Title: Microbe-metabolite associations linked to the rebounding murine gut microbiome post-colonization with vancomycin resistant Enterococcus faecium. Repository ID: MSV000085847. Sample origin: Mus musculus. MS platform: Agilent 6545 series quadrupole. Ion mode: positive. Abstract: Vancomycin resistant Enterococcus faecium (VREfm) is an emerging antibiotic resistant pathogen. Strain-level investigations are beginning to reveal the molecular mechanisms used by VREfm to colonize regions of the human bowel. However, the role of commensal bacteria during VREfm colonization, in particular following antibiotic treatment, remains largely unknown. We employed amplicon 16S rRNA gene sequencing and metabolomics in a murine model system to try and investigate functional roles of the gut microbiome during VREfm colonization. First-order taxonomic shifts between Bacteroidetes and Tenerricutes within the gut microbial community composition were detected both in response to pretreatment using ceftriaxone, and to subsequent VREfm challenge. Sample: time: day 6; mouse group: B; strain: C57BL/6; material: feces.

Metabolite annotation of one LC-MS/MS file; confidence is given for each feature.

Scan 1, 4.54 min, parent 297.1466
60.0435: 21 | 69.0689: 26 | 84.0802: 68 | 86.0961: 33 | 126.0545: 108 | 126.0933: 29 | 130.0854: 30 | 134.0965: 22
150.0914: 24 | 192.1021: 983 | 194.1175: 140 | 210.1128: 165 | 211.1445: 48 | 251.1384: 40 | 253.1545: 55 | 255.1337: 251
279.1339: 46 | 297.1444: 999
Likely formula C14H20N2O5 ([M+H]+, ion C14H21N2O5+). Likely class: Carboxylic acids and derivatives.
Chance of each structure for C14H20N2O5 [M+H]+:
0.07 CC(=O)NC(CCCCn1cc(O)c(=O)cc1C)C(=O)O (in silico)
0.05 CC(=O)NC(CCCCn1ccc(=O)c(O)c1C)C(=O)O (in silico)
0.04 CC(=O)NC(CCCCNCC(=O)c1ccco1)C(=O)O (in silico)
0.84 something else
Assigned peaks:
m/z 297.1444 C14H21N2O5+ precursor
m/z 279.1339 C14H19N2O4+ loss of H2O
m/z 255.1337 C12H19N2O4+ loss of C2H2O
m/z 253.1545 C13H21N2O3+ loss of CO2
m/z 251.1384 C13H19N2O3+ loss of CH2O2
m/z 211.1445 C11H19N2O2+ loss of C3H2O3
m/z 210.1128 C11H16NO3+ loss of C3H5NO2
m/z 194.1175 C11H16NO2+ loss of C3H5NO3
m/z 192.1021 C11H14NO2+ loss of C3H7NO3
m/z 126.0545 C6H8NO2+ loss of C8H13NO3
m/z 84.0802 C5H10N+

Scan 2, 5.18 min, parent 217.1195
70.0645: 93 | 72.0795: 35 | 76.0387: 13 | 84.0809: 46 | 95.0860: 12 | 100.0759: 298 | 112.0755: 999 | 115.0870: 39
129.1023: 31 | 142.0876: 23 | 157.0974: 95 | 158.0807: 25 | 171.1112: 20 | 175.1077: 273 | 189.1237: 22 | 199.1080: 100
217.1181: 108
Tentative: 2,5-Bis(acetylamino)pentanoic acid (C9H16N2O4, [M+H]+), CC(=O)NCCCC(NC(C)=O)C(=O)O, or a close isomer. Class: Organic acids and derivatives > Carboxylic acids and derivatives.
Assigned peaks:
m/z 217.1181 C9H17N2O4+ precursor
m/z 199.1080 C9H15N2O3+ loss of H2O
m/z 175.1077 C7H15N2O3+ loss of C2H2O
m/z 158.0807 C7H12NO3+ loss of C2H5NO
m/z 157.0974 C7H13N2O2+ loss of C2H4O2
m/z 129.1023 C6H13N2O+ loss of C3H4O3
m/z 115.0870 C5H11N2O+ loss of C4H6O3
m/z 112.0755 C6H10NO+ loss of C3H7NO3
m/z 84.0809 C5H10N+ loss of C4H7NO4
m/z 70.0645 C4H8N+ loss of C5H9NO4

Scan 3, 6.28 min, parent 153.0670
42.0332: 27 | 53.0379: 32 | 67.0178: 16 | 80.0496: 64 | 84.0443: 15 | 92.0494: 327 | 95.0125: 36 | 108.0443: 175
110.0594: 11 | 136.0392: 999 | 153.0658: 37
Composition C7H9N2O2+; not identified further. Likely class: Pyridines and derivatives.
Assigned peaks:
m/z 153.0658 C7H9N2O2+ precursor
m/z 136.0392 C7H6NO2+ loss of NH3
m/z 108.0443 C6H6NO+ loss of CH3NO
m/z 92.0494 C6H6N+ loss of CH3NO2
m/z 80.0496 C5H6N+ loss of C2H3NO2

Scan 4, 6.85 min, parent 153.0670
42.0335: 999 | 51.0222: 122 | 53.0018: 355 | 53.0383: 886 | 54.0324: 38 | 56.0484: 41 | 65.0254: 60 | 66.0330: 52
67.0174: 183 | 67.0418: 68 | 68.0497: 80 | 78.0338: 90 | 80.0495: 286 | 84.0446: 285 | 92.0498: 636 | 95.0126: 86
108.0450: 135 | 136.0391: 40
[M+H]+ of C7H8N2O2; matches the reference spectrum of Cn1ccc(=O)c(C(N)=O)c1. Class: Pyridines and derivatives.
Assigned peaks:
m/z 136.0391 C7H6NO2+ loss of NH3
m/z 108.0450 C6H6NO+ loss of CH3NO
m/z 95.0126 C5H3O2+ loss of C2H6N2
m/z 92.0498 C6H6N+ loss of CH3NO2
m/z 84.0446 C4H6NO+ loss of C3H3NO
m/z 80.0495 C5H6N+ loss of C2H3NO2
m/z 78.0338 C5H4N+ loss of C2H5NO2
m/z 68.0497 C4H6N+ loss of C3H3NO2
m/z 67.0174 C4H3O+ loss of C3H6N2O
m/z 53.0383 C4H5+ loss of C3H4N2O2
m/z 53.0018 C3HO+ loss of C4H8N2O
m/z 51.0222 C4H3+ loss of C3H6N2O2
m/z 42.0335 C2H4N+ loss of C5H5NO2

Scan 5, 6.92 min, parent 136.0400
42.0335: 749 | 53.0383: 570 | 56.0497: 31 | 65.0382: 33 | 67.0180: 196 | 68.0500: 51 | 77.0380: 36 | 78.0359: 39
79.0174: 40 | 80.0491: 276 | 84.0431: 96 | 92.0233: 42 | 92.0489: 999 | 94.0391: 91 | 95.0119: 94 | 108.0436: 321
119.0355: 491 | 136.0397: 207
Composition C7H6NO2+; not identified further. Likely class: Pyridines and derivatives.
Assigned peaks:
m/z 136.0397 C7H6NO2+ precursor
m/z 119.0355 C7H5NO+•
m/z 108.0436 C6H6NO+ loss of CO
m/z 95.0119 C5H3O2+ loss of C2H3N
m/z 92.0489 C6H6N+ loss of CO2
m/z 80.0491 C5H6N+ loss of C2O2
m/z 79.0174 C5H3O+ loss of C2H3NO
m/z 67.0180 C4H3O+ loss of C3H3NO
m/z 53.0383 C4H5+ loss of C3HNO2

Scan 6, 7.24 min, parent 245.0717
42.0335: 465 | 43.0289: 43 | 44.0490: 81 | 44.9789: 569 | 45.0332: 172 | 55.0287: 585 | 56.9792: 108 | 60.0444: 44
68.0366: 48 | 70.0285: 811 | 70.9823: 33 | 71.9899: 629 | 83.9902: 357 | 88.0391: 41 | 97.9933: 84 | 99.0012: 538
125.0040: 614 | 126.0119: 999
Likely formula C8H12N4O3S ([M+H]+, ion C8H13N4O3S+).
Chance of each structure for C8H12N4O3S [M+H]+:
0.46 CON=C(C(=O)NCCO)c1csc(N)n1
0.54 something else
Assigned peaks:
m/z 126.0119 C4H4N3S+ loss of C4H9NO3
m/z 125.0040 C4H3N3S+•
m/z 99.0012 C3H3N2S+ loss of C5H10N2O3
m/z 88.0391 C3H6NO2+ loss of C5H7N3OS
m/z 83.9902 C3H2NS+ loss of C5H11N3O3
m/z 71.9899 C2H2NS+ loss of C6H11N3O3
m/z 70.0285 C3H4NO+ loss of C5H9N3O2S
m/z 60.0444 C2H6NO+ loss of C6H7N3O2S
m/z 56.9792 C2HS+ loss of C6H12N4O3
m/z 55.0287 C2H3N2+ loss of C6H10N2O3S
m/z 45.0332 C2H5O+
m/z 44.9789 CHS+
m/z 44.0490 C2H6N+
m/z 42.0335 C2H4N+

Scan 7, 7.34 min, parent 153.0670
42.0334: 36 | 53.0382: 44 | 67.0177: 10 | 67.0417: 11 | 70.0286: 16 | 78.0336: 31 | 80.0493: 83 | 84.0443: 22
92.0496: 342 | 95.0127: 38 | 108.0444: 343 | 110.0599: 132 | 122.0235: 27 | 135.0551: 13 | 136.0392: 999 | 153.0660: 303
Composition C7H9N2O2+; not identified further. Likely class: Pyridines and derivatives.
Assigned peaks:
m/z 153.0660 C7H9N2O2+ precursor
m/z 136.0392 C7H6NO2+ loss of NH3
m/z 110.0599 C6H8NO+ loss of HNCO
m/z 108.0444 C6H6NO+ loss of CH3NO
m/z 92.0496 C6H6N+ loss of CH3NO2
m/z 80.0493 C5H6N+ loss of C2H3NO2
m/z 53.0382 C4H5+ loss of C3H4N2O2

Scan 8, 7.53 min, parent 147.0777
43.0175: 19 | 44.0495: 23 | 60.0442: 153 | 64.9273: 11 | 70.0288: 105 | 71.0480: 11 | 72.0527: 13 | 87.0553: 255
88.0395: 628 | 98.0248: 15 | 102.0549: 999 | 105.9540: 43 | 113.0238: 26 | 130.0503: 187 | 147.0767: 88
[M+H]+, C5H10N2O3, COC(=O)C(N)CC(N)=O, Asparagine methyl ester [level 2]. (Organic acids and derivatives / Carboxylic acids and derivatives).
Assigned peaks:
m/z 147.0767 C5H11N2O3+ precursor
m/z 130.0503 C5H8NO3+ loss of NH3
m/z 102.0549 C4H8NO2+ loss of CH3NO
m/z 88.0395 C3H6NO2+ loss of C2H5NO
m/z 87.0553 C3H7N2O+ loss of C2H4O2
m/z 70.0288 C3H4NO+ loss of C2H7NO2
m/z 60.0442 C2H6NO+ loss of C3H5NO2

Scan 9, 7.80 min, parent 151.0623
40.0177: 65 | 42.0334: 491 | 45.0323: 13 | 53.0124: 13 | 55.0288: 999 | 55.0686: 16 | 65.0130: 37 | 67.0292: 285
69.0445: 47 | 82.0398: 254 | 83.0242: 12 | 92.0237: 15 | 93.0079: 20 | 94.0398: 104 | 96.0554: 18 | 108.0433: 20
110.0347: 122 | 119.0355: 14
Likely formula C6H6N4O ([M+H]+, ion C6H7N4O+). Likely class: Imidazopyrimidines.
Chance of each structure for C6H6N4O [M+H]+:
0.34 1-Methylhypoxanthine, Cn1cnc2nc[nH]c2c1=O
0.05 6-methoxy-9H-purine, COc1ncnc2[nH]cnc12
0.03 5-(1,3-diazet-2-yl)-3-methylimidazol-4-ol, Cn1cnc(C2=NC=N2)c1O
0.58 something else
Assigned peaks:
m/z 110.0347 C4H4N3O+ loss of C2H3N
m/z 94.0398 C4H4N3+ loss of C2H3NO
m/z 82.0398 C3H4N3+ loss of C3H3NO
m/z 69.0445 C3H5N2+ loss of C3H2N2O
m/z 67.0292 C3H3N2+ loss of C3H4N2O
m/z 55.0288 C2H3N2+ loss of C4H4N2O
m/z 42.0334 C2H4N+ loss of C4H3N3O
m/z 40.0177 C2H2N+ loss of C4H5N3O

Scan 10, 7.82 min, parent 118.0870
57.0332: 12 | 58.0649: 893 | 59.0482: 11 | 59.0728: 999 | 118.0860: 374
Composition C5H12NO2+; not identified further. Likely class: Carboxylic acids and derivatives.
Assigned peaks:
m/z 118.0860 C5H12NO2+ precursor
m/z 58.0649 C3H8N+ loss of C2H4O2

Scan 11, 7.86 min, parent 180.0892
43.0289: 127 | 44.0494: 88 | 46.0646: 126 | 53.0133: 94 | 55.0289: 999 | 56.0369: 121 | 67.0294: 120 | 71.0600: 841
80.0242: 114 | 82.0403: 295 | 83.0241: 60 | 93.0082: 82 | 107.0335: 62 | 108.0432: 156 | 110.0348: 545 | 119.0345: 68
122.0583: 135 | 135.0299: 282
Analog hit: guanine | Nc1nc(O)c2[nH]cnc2n1 | [M+H]+ | delta +28.0313 | +C2H4. Ion C7H10N5O+, neutral C7H9N5O. The link is tentative.
Assigned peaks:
m/z 135.0299 C5H3N4O+ loss of C2H7N
m/z 110.0348 C4H4N3O+ loss of C3H6N2
m/z 93.0082 C4HN2O+ loss of C3H9N3
m/z 82.0403 C3H4N3+ loss of C4H6N2O
m/z 80.0242 C3H2N3+ loss of C4H8N2O
m/z 71.0600 C3H7N2+ loss of C4H3N3O
m/z 55.0289 C2H3N2+ loss of C5H7N3O
m/z 53.0133 C2HN2+ loss of C5H9N3O

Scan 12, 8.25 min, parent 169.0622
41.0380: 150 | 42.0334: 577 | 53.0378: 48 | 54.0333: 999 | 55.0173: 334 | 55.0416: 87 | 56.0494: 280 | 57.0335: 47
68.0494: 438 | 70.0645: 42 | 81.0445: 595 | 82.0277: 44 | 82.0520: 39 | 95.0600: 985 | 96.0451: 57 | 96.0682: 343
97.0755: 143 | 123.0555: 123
Likely formula C7H8N2O3 ([M+H]+, ion C7H9N2O3+).
Assigned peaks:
m/z 123.0555 C6H7N2O+ loss of CH2O2
m/z 97.0755 C5H9N2+ loss of C2O3
m/z 96.0451 C5H6NO+ loss of C2H3NO2
m/z 95.0600 C5H7N2+ loss of C2H2O3
m/z 82.0277 C4H4NO+ loss of C3H5NO2
m/z 81.0445 C4H5N2+ loss of C3H4O3
m/z 70.0645 C4H8N+ loss of C3HNO3
m/z 68.0494 C4H6N+ loss of C3H3NO3
m/z 57.0335 C3H5O+ loss of C4H4N2O2
m/z 56.0494 C3H6N+ loss of C4H3NO3
m/z 55.0173 C3H3O+ loss of C4H6N2O2
m/z 54.0333 C3H4N+ loss of C4H5NO3
m/z 53.0378 C4H5+ loss of C3H4N2O3
m/z 42.0334 C2H4N+ loss of C5H5NO3
m/z 41.0380 C3H5+ loss of C4H4N2O3

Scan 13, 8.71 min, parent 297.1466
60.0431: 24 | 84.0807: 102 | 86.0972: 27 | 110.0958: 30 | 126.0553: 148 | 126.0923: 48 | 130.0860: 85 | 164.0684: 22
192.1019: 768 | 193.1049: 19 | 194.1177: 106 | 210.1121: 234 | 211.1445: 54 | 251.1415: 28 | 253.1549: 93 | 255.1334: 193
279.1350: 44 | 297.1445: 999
Likely formula C14H20N2O5 ([M+H]+, ion C14H21N2O5+). Likely class: Carboxylic acids and derivatives.
Chance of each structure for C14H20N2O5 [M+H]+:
0.07 CC(=O)NC(CCCCn1cc(O)c(=O)cc1C)C(=O)O (in silico)
0.05 CC(=O)NC(CCCCn1ccc(=O)c(O)c1C)C(=O)O (in silico)
0.04 CC(=O)NC(CCCCNCC(=O)c1ccco1)C(=O)O (in silico)
0.84 something else
Assigned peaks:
m/z 297.1445 C14H21N2O5+ precursor
m/z 255.1334 C12H19N2O4+ loss of C2H2O
m/z 253.1549 C13H21N2O3+ loss of CO2
m/z 211.1445 C11H19N2O2+ loss of C3H2O3
m/z 210.1121 C11H16NO3+ loss of C3H5NO2
m/z 194.1177 C11H16NO2+ loss of C3H5NO3
m/z 192.1019 C11H14NO2+ loss of C3H7NO3
m/z 130.0860 C6H12NO2+ loss of C8H9NO3
m/z 126.0553 C6H8NO2+ loss of C8H13NO3
m/z 84.0807 C5H10N+

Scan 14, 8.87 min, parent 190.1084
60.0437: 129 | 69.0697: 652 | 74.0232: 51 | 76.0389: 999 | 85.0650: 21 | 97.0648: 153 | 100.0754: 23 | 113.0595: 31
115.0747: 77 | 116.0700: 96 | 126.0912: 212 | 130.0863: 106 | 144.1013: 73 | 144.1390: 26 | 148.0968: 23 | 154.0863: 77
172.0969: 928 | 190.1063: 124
Composition C8H16NO4+; not identified further. Likely class: Carboxylic acids and derivatives.
Assigned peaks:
m/z 190.1063 C8H16NO4+ precursor
m/z 172.0969 C8H14NO3+ loss of H2O
m/z 154.0863 C8H12NO2+ loss of 2 H2O
m/z 144.1013 C7H14NO2+ loss of CH2O2
m/z 130.0863 C6H12NO2+ loss of C2H4O2
m/z 126.0912 C7H12NO+ loss of CH2O2 + H2O
m/z 116.0700 C5H10NO2+ loss of C3H6O2
m/z 115.0747 C6H11O2+ loss of C2H5NO2
m/z 97.0648 C6H9O+ loss of C2H7NO3
m/z 76.0389 C2H6NO2+ loss of C6H10O2
m/z 74.0232 C2H4NO2+ loss of C6H12O2
m/z 69.0697 C5H9+ loss of C3H7NO4
m/z 60.0437 C2H6NO+ loss of C6H10O3

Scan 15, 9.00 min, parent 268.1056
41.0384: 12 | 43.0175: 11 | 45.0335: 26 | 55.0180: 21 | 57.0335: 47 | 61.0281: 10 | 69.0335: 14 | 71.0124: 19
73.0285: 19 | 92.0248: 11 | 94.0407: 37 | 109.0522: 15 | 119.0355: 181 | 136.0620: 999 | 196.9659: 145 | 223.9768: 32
Neutral formula C10H13N5O4 ([M+H]+); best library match Adenosine, SMILES Nc1ncnc2c1ncn2C1OC(CO)C(O)C1O. (Nucleosides, nucleotides, and analogues > Purine nucleosides).
Assigned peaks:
m/z 136.0620 C5H6N5+ protonated adenine
m/z 119.0355 C5H3N4+ loss of C5H11NO4
m/z 94.0407 C4H4N3+ loss of C6H10N2O4
m/z 92.0248 C4H2N3+ loss of C6H12N2O4
m/z 57.0335 C3H5O+
m/z 55.0180 C3H3O+

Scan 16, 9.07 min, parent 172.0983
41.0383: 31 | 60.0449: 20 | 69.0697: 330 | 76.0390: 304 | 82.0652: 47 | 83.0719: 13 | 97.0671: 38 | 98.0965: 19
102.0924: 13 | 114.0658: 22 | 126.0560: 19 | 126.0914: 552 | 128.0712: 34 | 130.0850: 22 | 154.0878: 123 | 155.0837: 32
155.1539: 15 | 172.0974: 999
Composition C8H14NO3+; not identified further. Likely class: Carboxylic acids and derivatives.
Assigned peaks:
m/z 172.0974 C8H14NO3+ precursor
m/z 128.0712 C6H10NO2+ loss of C2H4O
m/z 126.0914 C7H12NO+ loss of CH2O2
m/z 82.0652 C5H8N+ loss of C3H6O3
m/z 76.0390 C2H6NO2+ loss of C6H8O
m/z 69.0697 C5H9+ loss of C3H5NO3
m/z 41.0383 C3H5+ loss of C5H9NO3

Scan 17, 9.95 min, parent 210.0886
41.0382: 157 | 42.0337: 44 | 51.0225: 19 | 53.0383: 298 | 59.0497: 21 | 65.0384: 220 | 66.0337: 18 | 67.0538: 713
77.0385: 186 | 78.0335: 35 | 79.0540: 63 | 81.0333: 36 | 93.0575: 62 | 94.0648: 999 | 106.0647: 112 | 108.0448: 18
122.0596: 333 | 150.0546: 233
Likely formula C9H11N3O3 ([M+H]+, ion C9H12N3O3+). Likely class: Pyridines and derivatives.
Assigned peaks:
m/z 150.0546 C8H8NO2+ loss of CH4N2O
m/z 122.0596 C7H8NO+ loss of C2H4N2O2
m/z 106.0647 C7H8N+ loss of C2H4N2O3
m/z 94.0648 C6H8N+ loss of C3H4N2O3
m/z 79.0540 C6H7+ loss of C3H5N3O3
m/z 77.0385 C6H5+ loss of C3H7N3O3
m/z 67.0538 C5H7+ loss of C4H5N3O3
m/z 65.0384 C5H5+ loss of C4H7N3O3
m/z 53.0383 C4H5+ loss of C5H7N3O3
m/z 42.0337 C2H4N+ loss of C7H8N2O3
m/z 41.0382 C3H5+ loss of C6H7N3O3

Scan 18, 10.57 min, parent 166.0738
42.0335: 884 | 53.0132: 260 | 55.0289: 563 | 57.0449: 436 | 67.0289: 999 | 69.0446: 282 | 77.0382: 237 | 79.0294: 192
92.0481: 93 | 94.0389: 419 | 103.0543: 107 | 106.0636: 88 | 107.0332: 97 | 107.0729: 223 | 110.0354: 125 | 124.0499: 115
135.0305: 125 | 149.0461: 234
Likely formula C6H7N5O ([M+H]+, ion C6H8N5O+). Likely class: Imidazopyrimidines.
Chance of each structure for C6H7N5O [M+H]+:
0.26 7-MeG, Cn1cnc2nc(N)nc(O)c21
0.22 9-Methylguanine, Cn1cnc2c(O)nc(N)nc21
0.52 something else
Assigned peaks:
m/z 149.0461 C6H5N4O+ loss of NH3
m/z 135.0305 C5H3N4O+ loss of CH5N
m/z 124.0499 C5H6N3O+ loss of CH2N2
m/z 110.0354 C4H4N3O+ loss of C2H4N2
m/z 94.0389 C4H4N3+ loss of C2H4N2O
m/z 79.0294 C4H3N2+ loss of C2H5N3O
m/z 69.0446 C3H5N2+ loss of C3H3N3O
m/z 67.0289 C3H3N2+ loss of C3H5N3O
m/z 57.0449 C2H5N2+ loss of C4H3N3O
m/z 55.0289 C2H3N2+ loss of C4H5N3O
m/z 53.0132 C2HN2+ loss of C4H7N3O
m/z 42.0335 C2H4N+ loss of C4H4N4O

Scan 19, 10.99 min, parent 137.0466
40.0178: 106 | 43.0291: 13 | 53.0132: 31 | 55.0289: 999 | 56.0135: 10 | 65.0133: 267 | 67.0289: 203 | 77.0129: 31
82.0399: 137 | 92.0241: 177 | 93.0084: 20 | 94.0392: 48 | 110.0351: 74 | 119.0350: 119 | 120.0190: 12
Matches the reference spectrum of Hypoxanthine. Formula C5H4N4O, ion [M+H]+, structure O=c1[nH]cnc2[nH]cnc12. Compound class: Imidazopyrimidines.
Assigned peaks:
m/z 119.0350 C5H3N4+ loss of H2O
m/z 110.0351 C4H4N3O+ loss of HCN
m/z 94.0392 C4H4N3+ loss of HNCO
m/z 93.0084 C4HN2O+ loss of CH4N2
m/z 92.0241 C4H2N3+ loss of CH3NO
m/z 82.0399 C3H4N3+ loss of C2HNO
m/z 77.0129 C4HN2+ loss of CH4N2O
m/z 67.0289 C3H3N2+ loss of C2H2N2O
m/z 65.0133 C3HN2+ loss of C2H4N2O
m/z 56.0135 C2H2NO+ loss of C3H3N3
m/z 55.0289 C2H3N2+ loss of C3H2N2O
m/z 53.0132 C2HN2+ loss of C3H4N2O
m/z 40.0178 C2H2N+ loss of C3H3N3O

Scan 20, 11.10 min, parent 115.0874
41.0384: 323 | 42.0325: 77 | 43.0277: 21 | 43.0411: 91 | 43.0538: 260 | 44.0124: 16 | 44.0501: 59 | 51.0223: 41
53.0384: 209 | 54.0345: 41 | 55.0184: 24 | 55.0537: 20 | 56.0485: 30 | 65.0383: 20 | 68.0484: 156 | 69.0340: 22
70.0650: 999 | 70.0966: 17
Composition C5H11N2O+; not identified further. Likely class: Carboxylic acids and derivatives.
Chance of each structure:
0.30 Ornithine, NCCCC(N)C(=O)O as [M+H-H2O]+
0.10 prolinamide, NC(=O)C1CCCN1 as [M+H]+
0.04 3-aminopiperidin-2-one, NC1CCCNC1=O as [M+H]+
0.04 2-aminopent-2-enamide, CCC=C(N)C(N)=O as [M+H]+
0.52 something else
Assigned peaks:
m/z 70.0650 C4H8N+ loss of CH3NO
m/z 68.0484 C4H6N+ loss of CH5NO
m/z 54.0345 C3H4N+ loss of C2H7NO
m/z 53.0384 C4H5+ loss of CH6N2O
m/z 51.0223 C4H3+ loss of CH8N2O
m/z 44.0501 C2H6N+ loss of C3H5NO
m/z 43.0538 C3H7+ loss of C2H4N2O
m/z 41.0384 C3H5+ loss of C2H6N2O

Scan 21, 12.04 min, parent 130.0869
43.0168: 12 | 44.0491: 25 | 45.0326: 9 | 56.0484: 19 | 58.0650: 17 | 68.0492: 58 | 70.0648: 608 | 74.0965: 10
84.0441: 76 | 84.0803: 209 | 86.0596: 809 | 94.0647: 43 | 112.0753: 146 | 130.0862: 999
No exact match. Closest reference: 4-(2-Hydroxyethyl)morpholine, OCCN1CCOCC1 ([M+H]+ 132.1019), shifted by -2.0157 (-H2). Likely C6H11NO2, observed as [M+H]+. The formula is firmer than the structure.
Assigned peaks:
m/z 130.0862 C6H12NO2+ precursor
m/z 112.0753 C6H10NO+ loss of H2O
m/z 86.0596 C4H8NO+ loss of C2H4O
m/z 84.0803 C5H10N+ loss of CH2O2
m/z 70.0648 C4H8N+ loss of C2H4O2
m/z 68.0492 C4H6N+ loss of C2H6O2
m/z 58.0650 C3H8N+ loss of C3H4O2
m/z 45.0326 C2H5O+ loss of C4H7NO
m/z 44.0491 C2H6N+ loss of C4H6O2
m/z 43.0168 C2H3O+ loss of C4H9NO

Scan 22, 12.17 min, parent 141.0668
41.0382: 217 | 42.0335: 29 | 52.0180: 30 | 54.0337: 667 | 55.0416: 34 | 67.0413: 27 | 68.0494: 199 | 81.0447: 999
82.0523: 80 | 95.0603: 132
Likely formula C6H8N2O2 ([M+H]+, ion C6H9N2O2+).
Chance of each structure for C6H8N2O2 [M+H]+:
0.39 imidazole propionate, O=C(O)CCc1c[nH]cn1
0.05 O=C(O)CC1C=CNC=N1 (in silico)
0.04 2-(1,2-dihydropyrazin-2-yl)acetic acid, O=C(O)CC1C=NC=CN1
0.52 something else
Assigned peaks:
m/z 95.0603 C5H7N2+ loss of CH2O2
m/z 81.0447 C4H5N2+ loss of C2H4O2
m/z 68.0494 C4H6N+ loss of C2H3NO2
m/z 54.0337 C3H4N+ loss of C3H5NO2
m/z 41.0382 C3H5+ loss of C3H4N2O2

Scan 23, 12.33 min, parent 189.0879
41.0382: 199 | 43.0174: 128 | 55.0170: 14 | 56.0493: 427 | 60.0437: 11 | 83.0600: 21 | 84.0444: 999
C7H12N2O4, seen as [M+H]+. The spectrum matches Aceglutamide, CC(O)=NC(CCC(=N)O)C(=O)O (MSI level 2). Class: Organic acids and derivatives > Carboxylic acids and derivatives.
Assigned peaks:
m/z 84.0444 C4H6NO+ loss of C3H7NO3
m/z 83.0600 C4H7N2+ loss of C3H6O4
m/z 56.0493 C3H6N+ loss of C4H7NO4
m/z 43.0174 C2H3O+ loss of C5H10N2O3
m/z 41.0382 C3H5+ loss of C4H8N2O4

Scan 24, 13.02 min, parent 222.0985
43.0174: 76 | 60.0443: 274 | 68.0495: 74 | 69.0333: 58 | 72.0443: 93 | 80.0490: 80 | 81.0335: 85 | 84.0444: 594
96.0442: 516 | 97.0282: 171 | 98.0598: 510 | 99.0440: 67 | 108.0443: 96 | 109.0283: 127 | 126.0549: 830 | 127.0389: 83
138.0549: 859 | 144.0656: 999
Likely formula C8H15NO6 ([M+H]+, ion C8H16NO6+). Likely class: Organooxygen compounds.
Chance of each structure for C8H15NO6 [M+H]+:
0.38 N-acetylglucosamine, CC(=O)NC1C(O)OC(CO)C(O)C1O
0.11 N-Acetyl-D-Mannosamine, CC(=O)NC(C=O)C(O)C(O)C(O)CO
0.04 CC(=O)NC(C(=O)C(O)CO)C(O)CO
0.47 something else
Assigned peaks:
m/z 144.0656 C6H10NO3+ loss of C2H6O3
m/z 138.0549 C7H8NO2+ loss of CH8O4
m/z 127.0389 C6H7O3+ loss of C2H9NO3
m/z 126.0549 C6H8NO2+ loss of C2H8O4
m/z 109.0283 C6H5O2+ loss of C2H11NO4
m/z 108.0443 C6H6NO+ loss of C2H10O5
m/z 99.0440 C5H7O2+ loss of C3H9NO4
m/z 98.0598 C5H8NO+ loss of C3H8O5
m/z 97.0282 C5H5O2+ loss of C3H11NO4
m/z 96.0442 C5H6NO+ loss of C3H10O5
m/z 84.0444 C4H6NO+ loss of C4H10O5
m/z 81.0335 C5H5O+ loss of C3H11NO5
m/z 80.0490 C5H6N+ loss of C3H10O6
m/z 72.0443 C3H6NO+ loss of C5H10O5
m/z 69.0333 C4H5O+ loss of C4H11NO5
m/z 68.0495 C4H6N+ loss of C4H10O6
m/z 60.0443 C2H6NO+ loss of C6H10O5
m/z 43.0174 C2H3O+ loss of C6H13NO5

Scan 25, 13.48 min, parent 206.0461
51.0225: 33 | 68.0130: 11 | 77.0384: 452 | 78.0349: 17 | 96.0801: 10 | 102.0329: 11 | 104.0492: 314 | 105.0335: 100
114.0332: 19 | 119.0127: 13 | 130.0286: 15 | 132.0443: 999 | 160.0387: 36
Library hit: xanthurenic acid; C10H7NO4; [M+H]+; O=C(O)c1cc(=O)c2cccc(O)c2[nH]1. (Quinolines and derivatives).
Assigned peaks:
m/z 160.0387 C9H6NO2+ loss of CH2O2
m/z 132.0443 C8H6NO+ loss of C2H2O3
m/z 105.0335 C7H5O+ loss of C3H3NO3
m/z 104.0492 C7H6N+ loss of C3H2O4
m/z 102.0329 C7H4N+ loss of C3H4O4
m/z 77.0384 C6H5+ phenyl
m/z 68.0130 C3H2NO+ loss of C7H6O3
m/z 51.0225 C4H3+ loss of C6H5NO4

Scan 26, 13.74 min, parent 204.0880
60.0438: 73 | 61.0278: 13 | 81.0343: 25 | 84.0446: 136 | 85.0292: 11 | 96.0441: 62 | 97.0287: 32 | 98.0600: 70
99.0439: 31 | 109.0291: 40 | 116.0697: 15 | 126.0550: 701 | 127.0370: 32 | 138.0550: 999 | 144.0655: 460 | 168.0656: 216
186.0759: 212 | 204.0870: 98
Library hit: N-acetylglucosamine; C8H15NO6; [M+H-H2O]+; C1(O)C(O)C(CO)OC(O)C1NC(C)=O. Ambiguous: N-Acetyl-D-Mannosamine (CC(=O)NC(C=O)C(O)C(O)C(O)CO) fits too. Belongs to Organic oxygen compounds / Organooxygen compounds.
Assigned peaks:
m/z 204.0870 C8H14NO5+ precursor
m/z 186.0759 C8H12NO4+ loss of H2O
m/z 168.0656 C8H10NO3+ loss of 2 H2O
m/z 144.0655 C6H10NO3+ loss of C2H4O2
m/z 138.0550 C7H8NO2+ loss of CH6O3
m/z 126.0550 C6H8NO2+ loss of C2H6O3
m/z 109.0291 C6H5O2+ loss of C2H9NO3
m/z 99.0439 C5H7O2+ loss of C3H7NO3
m/z 98.0600 C5H8NO+ loss of C3H6O4
m/z 97.0287 C5H5O2+ loss of C3H9NO3
m/z 96.0441 C5H6NO+ loss of C3H8O4
m/z 84.0446 C4H6NO+ loss of C4H8O4
m/z 81.0343 C5H5O+ loss of C3H9NO4
m/z 61.0278 C2H5O2+ loss of C6H9NO3
m/z 60.0438 C2H6NO+ loss of C6H8O4

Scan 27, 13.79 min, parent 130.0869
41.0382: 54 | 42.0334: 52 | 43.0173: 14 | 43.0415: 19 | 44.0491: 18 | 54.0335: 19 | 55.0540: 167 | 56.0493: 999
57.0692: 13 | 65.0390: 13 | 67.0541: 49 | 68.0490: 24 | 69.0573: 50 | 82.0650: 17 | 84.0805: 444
Likely formula C6H11NO2 ([M+H]+, ion C6H12NO2+). Likely class: Carboxylic acids and derivatives.
Chance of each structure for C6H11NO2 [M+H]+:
0.42 Pipecolic acid, O=C(O)C1CCCCN1
0.03 3-propylaziridine-2-carboxylic acid, CCCC1NC1C(=O)O
0.55 something else
Assigned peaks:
m/z 84.0805 C5H10N+ loss of CH2O2
m/z 67.0541 C5H7+ loss of CH5NO2
m/z 56.0493 C3H6N+ loss of C3H6O2
m/z 55.0540 C4H7+ loss of C2H5NO2
m/z 42.0334 C2H4N+ loss of C4H8O2
m/z 41.0382 C3H5+ loss of C3H7NO2

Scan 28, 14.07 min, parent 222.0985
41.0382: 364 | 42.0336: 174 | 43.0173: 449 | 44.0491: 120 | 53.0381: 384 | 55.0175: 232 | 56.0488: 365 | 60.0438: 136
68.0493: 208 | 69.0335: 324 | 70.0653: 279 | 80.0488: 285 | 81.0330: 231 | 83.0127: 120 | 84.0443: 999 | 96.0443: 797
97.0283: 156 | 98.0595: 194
Likely formula C8H15NO6 ([M+H]+, ion C8H16NO6+). Likely class: Organooxygen compounds.
Chance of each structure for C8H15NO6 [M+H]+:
0.19 N-Acetyl-D-Mannosamine, CC(=O)NC(C=O)C(O)C(O)C(O)CO
0.16 N-acetylglucosamine, CC(=O)NC1C(O)OC(CO)C(O)C1O
0.65 something else
Assigned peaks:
m/z 98.0595 C5H8NO+ loss of C3H8O5
m/z 97.0283 C5H5O2+ loss of C3H11NO4
m/z 96.0443 C5H6NO+ loss of C3H10O5
m/z 84.0443 C4H6NO+ loss of C4H10O5
m/z 83.0127 C4H3O2+ loss of C4H13NO4
m/z 81.0330 C5H5O+ loss of C3H11NO5
m/z 80.0488 C5H6N+ loss of C3H10O6
m/z 70.0653 C4H8N+ loss of C4H8O6
m/z 69.0335 C4H5O+ loss of C4H11NO5
m/z 68.0493 C4H6N+ loss of C4H10O6
m/z 60.0438 C2H6NO+ loss of C6H10O5
m/z 56.0488 C3H6N+ loss of C5H10O6
m/z 55.0175 C3H3O+ loss of C5H13NO5
m/z 53.0381 C4H5+ loss of C4H11NO6
m/z 44.0491 C2H6N+ loss of C6H10O6
m/z 43.0173 C2H3O+ loss of C6H13NO5
m/z 42.0336 C2H4N+ loss of C6H12O6
m/z 41.0382 C3H5+ loss of C5H11NO6

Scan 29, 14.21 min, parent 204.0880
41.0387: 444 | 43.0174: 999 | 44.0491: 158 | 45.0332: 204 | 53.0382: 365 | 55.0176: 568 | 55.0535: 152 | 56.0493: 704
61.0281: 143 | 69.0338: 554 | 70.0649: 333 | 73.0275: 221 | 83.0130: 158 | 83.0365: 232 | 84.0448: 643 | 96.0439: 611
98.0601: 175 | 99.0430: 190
Composition C8H14NO5+; not identified further.
Assigned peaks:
m/z 99.0430 C5H7O2+ loss of C3H7NO3
m/z 98.0601 C5H8NO+ loss of C3H6O4
m/z 96.0439 C5H6NO+ loss of C3H8O4
m/z 84.0448 C4H6NO+ loss of C4H8O4
m/z 83.0130 C4H3O2+ loss of C4H11NO3
m/z 73.0275 C3H5O2+ loss of C5H9NO3
m/z 70.0649 C4H8N+ loss of C4H6O5
m/z 69.0338 C4H5O+ loss of C4H9NO4
m/z 61.0281 C2H5O2+ loss of C6H9NO3
m/z 56.0493 C3H6N+ loss of C5H8O5
m/z 55.0535 C4H7+ loss of C4H7NO5
m/z 55.0176 C3H3O+ loss of C5H11NO4
m/z 53.0382 C4H5+ loss of C4H9NO5
m/z 45.0332 C2H5O+ loss of C6H9NO4
m/z 44.0491 C2H6N+ loss of C6H8O5
m/z 43.0174 C2H3O+ loss of C6H11NO4
m/z 41.0387 C3H5+ loss of C5H9NO5
